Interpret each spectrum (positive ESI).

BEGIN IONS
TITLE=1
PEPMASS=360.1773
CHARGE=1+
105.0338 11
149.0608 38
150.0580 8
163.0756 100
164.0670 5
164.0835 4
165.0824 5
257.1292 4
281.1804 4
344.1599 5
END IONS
Likely formula C20H22O5 ([M+NH4]+, ion C20H26NO5+). Likely class: Benzene and substituted derivatives. Confidence 0.90. Retention time: 5.5 min.
Peak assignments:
  105.0338: C7H5O+
  149.0608: C9H9O2+
  163.0756: C10H11O2+
Candidates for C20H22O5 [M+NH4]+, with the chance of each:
  Di(propylene glycol) dibenzoate, CC(COCC(C)OC(=O)c1ccccc1)OC(=O)c1ccccc1: 30%
  2-(2-benzoyloxypropoxy)propyl benzoate, CC(COC(=O)c1ccccc1)OCC(C)OC(=O)c1ccccc1: 14%
  3-(3-benzoyloxypropoxy)propyl benzoate, O=C(OCCCOCCCOC(=O)c1ccccc1)c1ccccc1: 8%
  2-(1-benzoyloxypropan-2-yloxy)propyl benzoate, CC(COC(=O)c1ccccc1)OC(C)COC(=O)c1ccccc1: 7%
  something else: 41%

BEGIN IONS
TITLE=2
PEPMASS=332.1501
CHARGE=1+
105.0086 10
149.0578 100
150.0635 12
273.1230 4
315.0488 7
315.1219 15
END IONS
[M+NH4]+ of C18H18O5: Diethylene glycol dibenzoate, O=C(OCCOCCOC(=O)c1ccccc1)c1ccccc1. Likely class: Benzene and substituted derivatives. Confidence 0.94. Retention time: 9.6 min.
Peak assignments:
  149.0578: C9H9O2+
  315.1219: C18H19O5+
Candidates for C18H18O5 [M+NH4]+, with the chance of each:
  Diethylene glycol dibenzoate, O=C(OCCOCCOC(=O)c1ccccc1)c1ccccc1: 94%
  something else: 6%

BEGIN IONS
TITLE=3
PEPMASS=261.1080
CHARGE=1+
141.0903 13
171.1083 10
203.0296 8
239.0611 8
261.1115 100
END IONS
Likely formula C13H18O4 ([M+Na]+, ion C13H18NaO4+). Likely class: Benzene and substituted derivatives. This ion alone may not settle the call. Confidence 0.91. Retention time: 4.8 min.
Peak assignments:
  203.0296: C9H8NaO4+
  261.1115: precursor

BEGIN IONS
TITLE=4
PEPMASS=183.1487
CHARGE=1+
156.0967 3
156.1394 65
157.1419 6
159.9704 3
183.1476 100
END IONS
Likely formula C10H18N2O ([M+H]+, ion C10H19N2O+). Confidence 0.98. Retention time: 3.3 min.
Peak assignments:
  156.1394: C9H18NO+
  183.1476: precursor

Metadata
Acquired on: maXis
Run type: blank
Method: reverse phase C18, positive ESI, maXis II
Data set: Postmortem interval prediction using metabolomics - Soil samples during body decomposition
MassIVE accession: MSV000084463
